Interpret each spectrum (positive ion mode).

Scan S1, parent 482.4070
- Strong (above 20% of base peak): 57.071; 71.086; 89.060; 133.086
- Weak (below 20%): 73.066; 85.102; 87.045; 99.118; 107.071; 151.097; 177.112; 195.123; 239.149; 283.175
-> C25H56NO7+; most likely C25H52O7 as [M+NH4]+. No structure assigned. Class: Organooxygen compounds. Retention time: 4678 s.
Assigned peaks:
- 57.071: C4H9+
- 71.086: C5H11+
- 85.102: C6H13+
Structure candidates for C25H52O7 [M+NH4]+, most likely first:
- CCCCCCCCCCCCCOCCOCCOCCOCCOCCOCCO: 0.30
- CC(C)CCCCCCCCCCOCCOCCOCCOCCOCCOCCO: 0.11
- something else: 0.59

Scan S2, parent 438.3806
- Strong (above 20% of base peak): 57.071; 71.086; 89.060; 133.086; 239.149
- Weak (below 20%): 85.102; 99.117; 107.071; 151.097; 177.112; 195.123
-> C23H52NO6+; most likely C23H48O6 as [M+NH4]+. No structure assigned. Retention time: 4678 s.
Assigned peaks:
- 57.071: C4H9+
- 71.086: C5H11+
- 85.102: C6H13+
- 151.097: C6H15O4+
- 195.123: C8H19O5+
Structure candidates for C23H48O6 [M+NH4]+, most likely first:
- 2-[2-[2-[2-(2-tridecoxyethoxy)ethoxy]ethoxy]ethoxy]ethanol, CCCCCCCCCCCCCOCCOCCOCCOCCOCCO: 0.30
- CCCCCCCCCCCC(C)OCCOCCOCCOCCOCCO (in silico): 0.07
- something else: 0.63

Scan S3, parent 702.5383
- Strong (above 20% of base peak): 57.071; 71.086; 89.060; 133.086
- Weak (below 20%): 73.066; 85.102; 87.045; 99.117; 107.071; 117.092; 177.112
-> C35H76NO12+; most likely C35H72O12 as [M+NH4]+. No structure assigned. Retention time: 4678 s.
Assigned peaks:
- 57.071: C4H9+
- 71.086: C5H11+
- 73.066: C4H9O+
- 85.102: C6H13+
- 87.045: C4H7O2+
- 89.060: C4H9O2+
- 117.092: C6H13O2+
- 133.086: C6H13O3+
- 177.112: C8H17O4+
Structure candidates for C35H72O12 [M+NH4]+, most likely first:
- CCCCCCCCCCCCCOCCOCCOCCOCCOCCOCCOCCOCCOCCOCCOCCO: 0.30
- CC(C)CCCCCCCCCCOCCOCCOCCOCCOCCOCCOCCOCCOCCOCCOCCO: 0.08
- something else: 0.62

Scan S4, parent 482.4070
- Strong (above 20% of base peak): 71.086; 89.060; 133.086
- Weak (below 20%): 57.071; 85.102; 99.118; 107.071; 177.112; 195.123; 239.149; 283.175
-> C25H56NO7+; most likely C25H52O7 as [M+NH4]+. No structure assigned. Class: Organooxygen compounds. Retention time: 4679 s.
Assigned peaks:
- 57.071: C4H9+
- 71.086: C5H11+
- 85.102: C6H13+
Structure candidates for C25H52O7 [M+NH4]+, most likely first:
- CCCCCCCCCCCCCOCCOCCOCCOCCOCCOCCO: 0.30
- CC(C)CCCCCCCCCCOCCOCCOCCOCCOCCOCCO: 0.11
- something else: 0.59

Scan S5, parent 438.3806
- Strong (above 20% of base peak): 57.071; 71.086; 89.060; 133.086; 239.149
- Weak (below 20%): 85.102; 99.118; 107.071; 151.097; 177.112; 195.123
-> C23H52NO6+; most likely C23H48O6 as [M+NH4]+. No structure assigned. Retention time: 4679 s.
Assigned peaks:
- 57.071: C4H9+
- 71.086: C5H11+
- 85.102: C6H13+
- 151.097: C6H15O4+
- 195.123: C8H19O5+
Structure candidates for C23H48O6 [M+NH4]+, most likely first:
- 2-[2-[2-[2-(2-tridecoxyethoxy)ethoxy]ethoxy]ethoxy]ethanol, CCCCCCCCCCCCCOCCOCCOCCOCCOCCO: 0.30
- CCCCCCCCCCCC(C)OCCOCCOCCOCCOCCO (in silico): 0.07
- something else: 0.63

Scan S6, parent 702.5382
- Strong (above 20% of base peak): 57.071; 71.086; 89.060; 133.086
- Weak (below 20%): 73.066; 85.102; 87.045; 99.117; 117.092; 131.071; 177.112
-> C35H76NO12+; most likely C35H72O12 as [M+NH4]+. No structure assigned. Retention time: 4679 s.
Assigned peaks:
- 57.071: C4H9+
- 71.086: C5H11+
- 73.066: C4H9O+
- 85.102: C6H13+
- 87.045: C4H7O2+
- 89.060: C4H9O2+
- 133.086: C6H13O3+
- 177.112: C8H17O4+
Structure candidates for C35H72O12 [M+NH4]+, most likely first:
- CCCCCCCCCCCCCOCCOCCOCCOCCOCCOCCOCCOCCOCCOCCOCCO: 0.30
- CC(C)CCCCCCCCCCOCCOCCOCCOCCOCCOCCOCCOCCOCCOCCOCCO: 0.08
- something else: 0.62

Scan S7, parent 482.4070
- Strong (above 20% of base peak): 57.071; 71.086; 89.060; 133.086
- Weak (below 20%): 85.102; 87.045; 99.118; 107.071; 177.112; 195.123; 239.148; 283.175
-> C25H56NO7+; most likely C25H52O7 as [M+NH4]+. No structure assigned. Retention time: 4680 s.
Assigned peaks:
- 57.071: C4H9+
- 71.086: C5H11+
- 85.102: C6H13+
Structure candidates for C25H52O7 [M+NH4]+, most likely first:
- CCCCCCCCCCCCCOCCOCCOCCOCCOCCOCCO: 0.30
- CC(C)CCCCCCCCCCOCCOCCOCCOCCOCCOCCO: 0.11
- something else: 0.59

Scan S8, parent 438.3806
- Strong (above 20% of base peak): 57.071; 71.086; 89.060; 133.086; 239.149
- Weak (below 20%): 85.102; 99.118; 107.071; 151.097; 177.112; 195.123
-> C23H52NO6+; most likely C23H48O6 as [M+NH4]+. No structure assigned. Retention time: 4680 s.
Assigned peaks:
- 57.071: C4H9+
- 71.086: C5H11+
- 85.102: C6H13+
- 151.097: C6H15O4+
Structure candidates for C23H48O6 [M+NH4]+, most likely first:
- 2-[2-[2-[2-(2-tridecoxyethoxy)ethoxy]ethoxy]ethoxy]ethanol, CCCCCCCCCCCCCOCCOCCOCCOCCOCCO: 0.30
- CCCCCCCCCCCC(C)OCCOCCOCCOCCOCCO (in silico): 0.07
- something else: 0.63

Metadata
Source: Streptomyces coelicolor
MS platform: Diones UltiMate 3000
Preparation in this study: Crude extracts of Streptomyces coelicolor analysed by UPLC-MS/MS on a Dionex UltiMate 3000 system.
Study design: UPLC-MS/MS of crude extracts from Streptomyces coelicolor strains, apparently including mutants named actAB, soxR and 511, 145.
Study: Streptomyces data August 2019
Tags: Streptomyces
